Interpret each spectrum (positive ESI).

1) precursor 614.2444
- 95.050;116 <C6H7O+>
- 157.101;999 <C12H13+>
- 181.101;67 <C14H13+>
- 183.117;65 <C14H15+>
- 199.075;59 <C13H11O2+>
- 201.091;403 <C13H13O2+>
- 227.107;48 <C15H15O2+>
- 245.117;118 <C15H17O3+>
- 249.127;144 <C18H17O+>
- 251.142;64 <C18H19O+>
- 267.138;108 <C18H19O2+>
- 277.122;47 <C19H17O2+>
- 295.133;459 <C19H19O3+>
- 313.143;307 <C19H21O4+>
-> C28H40NO14+; most likely C28H36O14 as [M+NH4]+. No structure assigned. tR 4.7 min.

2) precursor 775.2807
- 167.070;578 <C9H11O3+>
- 173.060;131 <C11H9O2+>
- 181.049;639 <C9H9O4+>
- 205.086;101 <C12H13O3+>
- 233.080;232 <C13H13O4+>
- 235.096;275 <C13H15O4+>
- 357.133;237 <C20H21O6+>
- 385.128;999 <C21H21O7+>
- 387.142;214
- 403.138;83 <C21H23O8+>
- 415.138;122 <C22H23O8+>
- 417.155;282 <C22H25O8+>
- 613.224;198
- 775.278;200 <C38H47O17+ (precursor)>
-> Ion formula C38H47O17+; adduct and structure open. tR 4.7 min.

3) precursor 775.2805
- 147.044;100 <C9H7O2+>
- 167.070;675 <C9H11O3+>
- 173.060;150 <C11H9O2+>
- 181.050;552 <C9H9O4+>
- 233.081;279 <C13H13O4+>
- 235.097;276 <C13H15O4+>
- 357.133;254 <C20H21O6+>
- 385.128;999 <C21H21O7+>
- 387.144;214 <C21H23O7+>
- 403.138;104 <C21H23O8+>
- 415.137;131 <C22H23O8+>
- 417.154;412 <C22H25O8+>
- 613.226;183
- 775.278;258 <C38H47O17+ (precursor)>
-> Ion formula C38H47O17+; adduct and structure open. Class: Lignan glycosides. tR 4.8 min.

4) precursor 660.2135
- 97.029;709 <C5H5O2+>
- 147.044;10
- 163.075;28
- 181.086;17
- 195.065;406 <C10H11O4+>
- 225.076;999 <C11H13O5+>
- 235.097;60 <C13H15O4+>
- 247.096;26
- 263.091;79 <C14H15O5+>
- 291.086;322 <C15H15O6+>
- 307.117;16
- 309.096;76 <C15H17O7+>
- 325.128;24
- 327.107;72 <C15H19O8+>
-> C28H38NO17+; most likely C28H34O17 as [M+NH4]+. No structure assigned. tR 4.8 min.
Possible structures for C28H34O17 [M+NH4]+ (probability): COc1cc(C(=O)OCC2(O)COC(OC3C(Oc4ccc(O)c(C(=O)O)c4)OC(CO)C(O)C3O)C2O)cc(OC)c1OC (in silico) (0.14); COc1cc(C(=O)O)ccc1OC1OC(CO)C(O)C(O)C1OC1OCC(O)(COC(=O)c2cc(OC)c(O)c(OC)c2)C1O (0.05); none of these (0.81)

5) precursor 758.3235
- 127.039;293
- 145.049;148 <C6H9O4+>
- 147.044;219 <C9H7O2+>
- 187.074;295
- 201.091;627 <C13H13O2+>
- 205.086;359 <C12H13O3+>
- 219.102;799 <C13H15O3+>
- 283.169;731 <C19H23O2+>
- 295.170;471 <C20H23O2+>
- 301.180;374 <C19H25O3+>
- 313.180;999 <C20H25O3+>
- 331.190;176 <C20H27O4+>
- 449.148;320
- 457.222;280 <C26H33O7+>
-> C35H52NO17+; most likely C35H48O17 as [M+NH4]+. No structure assigned. tR 4.8 min.

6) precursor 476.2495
- 95.086;55 <C7H11+>
- 105.070;15
- 109.101;86 <C8H13+>
- 119.086;92 <C9H11+>
- 133.101;126 <C10H13+>
- 135.117;51 <C10H15+>
- 137.096;69 <C9H13O+>
- 147.117;26
- 149.132;14
- 151.148;27
- 175.148;999 <C13H19+>
- 193.159;309 <C13H21O+>
-> C22H38NO10+; most likely C22H34O10 as [M+NH4]+. No structure assigned. tR 4.8 min.
Possible structures for C22H34O10 [M+NH4]+ (probability): CC1=CC(=O)CC(C)(C)C1CCC(C)OC1OC(COC(=O)CC(=O)O)C(O)C(O)C1O (0.26); none of these (0.74)

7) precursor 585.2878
- 177.055;6
- 201.037;137 <C6H10NaO6+>
- 203.052;400 <C6H12NaO6+>
- 405.224;380 <C21H34NaO6+>
- 407.240;360 <C21H36NaO6+>
- 585.287;999 <C27H46NaO12+ (precursor)>
-> C27H46NaO12+; most likely C27H46O12 as [M+Na]+. No structure assigned. tR 4.8 min.

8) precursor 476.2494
- 73.029;18
- 95.086;58 <C7H11+>
- 109.101;69 <C8H13+>
- 115.039;16
- 119.086;87 <C9H11+>
- 133.101;105 <C10H13+>
- 135.117;50 <C10H15+>
- 137.096;67 <C9H13O+>
- 147.117;26
- 149.132;15
- 151.148;27
- 165.091;23
- 175.148;999 <C13H19+>
- 193.159;301 <C13H21O+>
-> C22H38NO10+; most likely C22H34O10 as [M+NH4]+. No structure assigned. tR 4.8 min.
Possible structures for C22H34O10 [M+NH4]+ (probability): CC1=CC(=O)CC(C)(C)C1CCC(C)OC1OC(COC(=O)CC(=O)O)C(O)C(O)C1O (0.26); none of these (0.74)

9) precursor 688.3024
- 85.029;473 <C4H5O2+>
- 87.008;107 <C3H3O3+>
- 97.029;285 <C5H5O2+>
- 105.019;999 <C3H5O4+>
- 109.029;236 <C6H5O2+>
- 127.039;959
- 145.049;530 <C6H9O4+>
- 159.029;90 <C6H7O5+>
- 213.039;180 <C9H9O6+>
- 231.050;636 <C9H11O7+>
- 249.060;293 <C9H13O8+>
- 273.060;77 <C11H13O8+>
- 311.127;93 <C19H19O4+>
- 393.104;87 <C15H21O12+>
-> C28H50NO18+; most likely C28H46O18 as [M+NH4]+. No structure assigned. tR 4.8 min.

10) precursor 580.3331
- 81.070;226 <C6H9+>
- 93.070;378 <C7H9+>
- 95.086;396 <C7H11+>
- 105.070;218 <C8H9+>
- 107.086;269 <C8H11+>
- 109.101;638 <C8H13+>
- 111.081;130 <C7H11O+>
- 119.086;233 <C9H11+>
- 121.101;337 <C9H13+>
- 133.101;206 <C10H13+>
- 135.117;420 <C10H15+>
- 147.117;579 <C11H15+>
- 161.132;188 <C12H17+>
- 203.179;999 <C15H23+>
-> C27H50NO12+; most likely C27H46O12 as [M+NH4]+. No structure assigned. tR 4.8 min.

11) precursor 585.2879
- 127.039;6
- 177.055;5
- 201.037;122 <C6H10NaO6+>
- 203.052;378 <C6H12NaO6+>
- 249.113;6
- 302.879;5
- 400.752;5
- 405.224;380 <C21H34NaO6+>
- 407.240;357 <C21H36NaO6+>
- 410.699;5
- 585.287;999 <C27H46NaO12+ (precursor)>
-> C27H46NaO12+; most likely C27H46O12 as [M+Na]+. No structure assigned. tR 4.8 min.

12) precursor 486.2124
- 69.034;147 <C4H5O+>
- 83.050;67 <C5H7O+>
- 85.029;30
- 111.044;76 <C6H7O2+>
- 121.065;70 <C8H9O+>
- 129.055;220 <C6H9O3+>
- 135.081;24
- 136.076;21
- 161.060;994 <C10H9O2+>
- 189.076;65 <C8H13O5+>
- 298.143;999 <C18H20NO3+>
- 326.138;18
- 340.154;76 <C20H22NO4+>
- 486.207;101
-> C26H32NO8+; most likely C26H31NO8 as [M+H]+. No structure assigned. tR 4.8 min.
Possible structures for C26H31NO8 [M+H]+ (probability): COc1ccc(C=CC(=O)NCCc2ccc(OC3OC(C)C(OC(C)=O)C(O)C3O)cc2)cc1 (in silico) (0.16); none of these (0.84)

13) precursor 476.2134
- 57.034;169 <C3H5O+>
- 61.029;85 <C2H5O2+>
- 69.034;118 <C4H5O+>
- 73.029;669 <C3H5O2+>
- 85.029;342 <C4H5O2+>
- 97.029;478 <C5H5O2+>
- 115.039;693 <C5H7O3+>
- 127.039;234
- 133.050;158 <C5H9O4+>
- 145.049;335 <C6H9O4+>
- 165.091;999 <C10H13O2+>
- 175.148;389 <C13H19+>
- 193.159;107 <C13H21O+>
- 476.218;138 <C21H34NO11+ (precursor)>
-> C21H34NO11+; most likely C21H30O11 as [M+NH4]+. No structure assigned. Class: Organooxygen compounds. tR 4.8 min.
Possible structures for C21H30O11 [M+NH4]+ (probability): Gein, C=CCc1ccc(OC2OC(COC3OCC(O)C(O)C3O)C(O)C(O)C2O)c(OC)c1 (0.44); none of these (0.56)

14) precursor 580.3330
- 81.070;290 <C6H9+>
- 93.070;410 <C7H9+>
- 95.086;400 <C7H11+>
- 105.070;261 <C8H9+>
- 107.086;262 <C8H11+>
- 109.101;672 <C8H13+>
- 111.081;160 <C7H11O+>
- 119.086;240 <C9H11+>
- 121.101;279 <C9H13+>
- 133.101;210 <C10H13+>
- 135.117;396 <C10H15+>
- 147.117;569 <C11H15+>
- 161.132;224 <C12H17+>
- 203.179;999 <C15H23+>
-> C27H50NO12+; most likely C27H46O12 as [M+NH4]+. No structure assigned. Class: Prenol lipids. tR 4.8 min.

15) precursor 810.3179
- 69.034;49 <C4H5O+>
- 85.029;34
- 111.044;48 <C6H7O2+>
- 121.066;30
- 129.055;121 <C6H9O3+>
- 135.081;50 <C9H11O+>
- 161.060;443 <C10H9O2+>
- 164.071;43 <C9H10NO2+>
- 181.050;44 <C9H9O4+>
- 189.075;90 <C8H13O5+>
- 235.096;79 <C13H15O4+>
- 298.144;999 <C18H20NO3+>
- 444.202;66 <C24H30NO7+>
- 486.212;324 <C26H32NO8+>
-> C38H52NO18+; most likely C38H51NO18 as [M+H]+. No structure assigned. Class: Organooxygen compounds. tR 4.9 min.

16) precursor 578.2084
- 85.029;745 <C4H5O2+>
- 87.008;106 <C3H3O3+>
- 97.029;230 <C5H5O2+>
- 99.044;112 <C5H7O2+>
- 105.019;999 <C3H5O4+>
- 109.029;332 <C6H5O2+>
- 127.039;973
- 145.049;644 <C6H9O4+>
- 159.029;124 <C6H7O5+>
- 189.039;104 <C7H9O6+>
- 207.065;264 <C11H11O4+>
- 208.068;103
- 231.050;424 <C9H11O7+>
- 249.060;168 <C9H13O8+>
-> C24H36NO15+; most likely C24H32O15 as [M+NH4]+. No structure assigned. tR 4.9 min.

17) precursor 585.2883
- 85.029;10
- 127.039;5
- 133.049;8
- 145.049;8
- 201.037;145 <C6H10NaO6+>
- 203.052;432 <C6H12NaO6+>
- 249.111;7
- 405.224;411 <C21H34NaO6+>
- 407.240;322 <C21H36NaO6+>
- 585.287;999 <C27H46NaO12+ (precursor)>
-> C27H46NaO12+; most likely C27H46O12 as [M+Na]+. No structure assigned. tR 4.9 min.

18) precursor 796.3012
- 69.034;38
- 83.050;24
- 85.029;29
- 111.044;33
- 121.065;25
- 127.039;18
- 129.055;105 <C6H9O3+>
- 147.044;403 <C9H7O2+>
- 189.076;76 <C8H13O5+>
- 205.070;16
- 284.128;999 <C17H18NO3+>
- 326.138;20
- 430.185;19
- 472.197;201 <C25H30NO8+>
-> C37H50NO18+; most likely C37H49NO18 as [M+H]+. No structure assigned. tR 4.9 min.

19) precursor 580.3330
- 81.070;238 <C6H9+>
- 93.070;399 <C7H9+>
- 95.086;448 <C7H11+>
- 105.070;224 <C8H9+>
- 107.086;246 <C8H11+>
- 109.101;723 <C8H13+>
- 111.081;187 <C7H11O+>
- 119.086;223 <C9H11+>
- 121.101;287 <C9H13+>
- 133.101;205 <C10H13+>
- 135.117;438 <C10H15+>
- 147.117;610 <C11H15+>
- 161.132;194 <C12H17+>
- 203.179;999 <C15H23+>
-> C27H50NO12+; most likely C27H46O12 as [M+NH4]+. No structure assigned. tR 4.9 min.

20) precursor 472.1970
- 69.034;88 <C4H5O+>
- 69.071;67 <C5H9+>
- 83.050;44 <C5H7O+>
- 85.029;90 <C4H5O2+>
- 111.044;55 <C6H7O2+>
- 111.117;71 <C8H15+>
- 127.039;43
- 129.055;173 <C6H9O3+>
- 145.049;88 <C6H9O4+>
- 147.044;577 <C9H7O2+>
- 189.075;61 <C8H13O5+>
- 284.128;999 <C17H18NO3+>
- 326.139;40
- 472.190;65
-> C25H30NO8+; most likely C25H29NO8 as [M+H]+. No structure assigned. tR 4.9 min.

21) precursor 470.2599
- 55.055;49 <C4H7+>
- 69.034;55 <C4H5O+>
- 69.071;731 <C5H9+>
- 85.029;940 <C4H5O2+>
- 91.040;57 <C3H7O3+>
- 97.029;177 <C5H5O2+>
- 109.029;53 <C6H5O2+>
- 111.117;587 <C8H15+>
- 123.117;25
- 127.039;430
- 145.049;999 <C6H9O4+>
- 163.060;447 <C6H11O5+>
- 237.148;26
- 325.111;22
-> C20H40NO11+; most likely C20H36O11 as [M+NH4]+. No structure assigned. tR 4.9 min.

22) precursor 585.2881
- 85.029;25 <C4H5O2+>
- 97.028;19 <C5H5O2+>
- 109.028;16 <C6H5O2+>
- 145.049;22 <C6H9O4+>
- 201.037;134 <C6H10NaO6+>
- 203.053;363 <C6H12NaO6+>
- 260.117;16
- 266.286;15
- 358.981;22
- 381.998;28
- 405.224;337 <C21H34NaO6+>
- 407.240;329 <C21H36NaO6+>
- 482.815;15
- 585.286;999 <C27H46NaO12+ (precursor)>
-> C27H46NaO12+; most likely C27H46O12 as [M+Na]+. No structure assigned. tR 4.9 min.

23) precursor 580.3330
- 81.070;183 <C6H9+>
- 85.029;155 <C4H5O2+>
- 93.070;290 <C7H9+>
- 95.086;315 <C7H11+>
- 105.070;156 <C8H9+>
- 107.086;170 <C8H11+>
- 109.101;474 <C8H13+>
- 121.102;191 <C9H13+>
- 135.117;298 <C10H15+>
- 145.050;223 <C6H9O4+>
- 147.117;459 <C11H15+>
- 161.132;144 <C12H17+>
- 203.179;999 <C15H23+>
- 272.064;154
-> C27H50NO12+; most likely C27H46O12 as [M+NH4]+. No structure assigned. tR 4.9 min.

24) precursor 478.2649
- 85.029;94 <C4H5O2+>
- 95.086;56 <C7H11+>
- 97.029;31
- 99.081;39
- 105.019;131 <C3H5O4+>
- 107.086;52 <C8H11+>
- 121.101;117 <C9H13+>
- 127.039;121
- 135.117;42 <C10H15+>
- 145.049;62 <C6H9O4+>
- 177.164;999 <C13H21+>
- 195.174;196 <C13H23O+>
- 213.185;142 <C13H25O2+>
- 231.050;49 <C9H11O7+>
-> C22H40NO10+; most likely C22H36O10 as [M+NH4]+. No structure assigned. tR 4.9 min.

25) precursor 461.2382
- 85.029;66 <C4H5O2+>
- 95.086;58 <C7H11+>
- 97.029;37
- 99.081;53 <C6H11O+>
- 105.019;87 <C3H5O4+>
- 107.086;51 <C8H11+>
- 121.101;116 <C9H13+>
- 127.039;96
- 135.117;32
- 145.049;55 <C6H9O4+>
- 177.164;999 <C13H21+>
- 195.174;252 <C13H23O+>
- 213.185;279 <C13H25O2+>
- 231.050;35
-> Ion formula C22H37O10+; adduct and structure open. tR 4.9 min.

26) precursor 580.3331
- 81.070;207 <C6H9+>
- 93.070;357 <C7H9+>
- 95.086;400 <C7H11+>
- 105.070;198 <C8H9+>
- 107.086;253 <C8H11+>
- 109.101;676 <C8H13+>
- 111.081;159 <C7H11O+>
- 119.086;215 <C9H11+>
- 121.101;252 <C9H13+>
- 133.101;202 <C10H13+>
- 135.117;367 <C10H15+>
- 147.117;593 <C11H15+>
- 161.132;193 <C12H17+>
- 203.179;999 <C15H23+>
-> C27H50NO12+; most likely C27H46O12 as [M+NH4]+. No structure assigned. tR 4.9 min.

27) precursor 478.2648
- 85.029;94 <C4H5O2+>
- 95.086;65 <C7H11+>
- 97.029;32
- 99.081;32
- 105.019;150 <C3H5O4+>
- 107.086;46 <C8H11+>
- 121.101;126 <C9H13+>
- 127.039;112
- 135.117;33
- 145.049;67 <C6H9O4+>
- 177.164;999 <C13H21+>
- 195.174;180 <C13H23O+>
- 213.185;157 <C13H25O2+>
- 231.050;79 <C9H11O7+>
-> C22H40NO10+; most likely C22H36O10 as [M+NH4]+. No structure assigned. tR 4.9 min.

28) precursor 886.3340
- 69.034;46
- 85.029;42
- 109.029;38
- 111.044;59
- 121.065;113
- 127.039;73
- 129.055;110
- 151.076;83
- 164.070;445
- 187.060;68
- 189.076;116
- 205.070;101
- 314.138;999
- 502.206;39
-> No confident match or formula. tR 4.9 min.

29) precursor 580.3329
- 81.070;209 <C6H9+>
- 93.070;375 <C7H9+>
- 95.086;381 <C7H11+>
- 105.070;222 <C8H9+>
- 107.086;224 <C8H11+>
- 109.101;663 <C8H13+>
- 119.086;227 <C9H11+>
- 121.101;251 <C9H13+>
- 123.117;137 <C9H15+>
- 133.101;204 <C10H13+>
- 135.117;410 <C10H15+>
- 147.117;542 <C11H15+>
- 161.132;256 <C12H17+>
- 203.179;999 <C15H23+>
-> C27H50NO12+; most likely C27H46O12 as [M+NH4]+. No structure assigned. tR 4.9 min.

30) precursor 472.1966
- 69.034;141 <C4H5O+>
- 71.050;16
- 83.050;75 <C5H7O+>
- 85.029;22
- 111.044;74 <C6H7O2+>
- 121.065;62 <C8H9O+>
- 129.055;224 <C6H9O3+>
- 147.044;971 <C9H7O2+>
- 189.076;59 <C8H13O5+>
- 284.128;999 <C17H18NO3+>
- 312.124;13
- 326.138;58
- 392.150;10
- 472.197;36 <C25H30NO8+ (precursor)>
-> Ion formula C25H30NO8+; adduct and structure open. tR 4.9 min.

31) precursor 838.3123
- 69.034;41 <C4H5O+>
- 97.029;40 <C5H5O2+>
- 111.044;38
- 121.065;27
- 127.039;34
- 129.055;92 <C6H9O3+>
- 145.049;70 <C6H9O4+>
- 147.044;439 <C9H7O2+>
- 189.076;60 <C8H13O5+>
- 284.128;999 <C17H18NO3+>
- 326.139;27
- 335.362;21
- 472.196;183 <C25H30NO8+>
- 670.503;21
-> C39H52NO19+; most likely C39H51NO19 as [M+H]+. No structure assigned. tR 4.9 min.

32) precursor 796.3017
- 69.034;37
- 83.050;22
- 85.029;23
- 111.044;29
- 121.065;19
- 129.055;109 <C6H9O3+>
- 147.044;403 <C9H7O2+>
- 189.076;65 <C8H13O5+>
- 284.128;999 <C17H18NO3+>
- 312.123;11
- 326.137;41
- 430.186;11
- 472.196;342 <C25H30NO8+>
-> C37H50NO18+; most likely C37H49NO18 as [M+H]+. No structure assigned. Class: Organooxygen compounds. tR 4.9 min.

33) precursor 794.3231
- 167.070;203 <C9H11O3+>
- 179.070;74 <C10H11O3+>
- 181.049;450 <C9H9O4+>
- 191.070;999 <C11H11O3+>
- 219.101;108 <C13H15O3+>
- 233.081;103 <C13H13O4+>
- 235.096;100 <C13H15O4+>
- 263.091;613 <C14H15O5+>
- 325.106;81 <C19H17O5+>
- 357.133;174 <C20H21O6+>
- 385.128;404 <C21H21O7+>
- 387.144;55 <C21H23O7+>
- 399.144;124 <C22H23O7+>
- 417.154;928 <C22H25O8+>
-> C38H52NO17+; most likely C38H48O17 as [M+NH4]+. No structure assigned. tR 5.0 min.

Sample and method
Organism: Teucrium scorodonia
MS platform: Orbitrap Fusion
Sample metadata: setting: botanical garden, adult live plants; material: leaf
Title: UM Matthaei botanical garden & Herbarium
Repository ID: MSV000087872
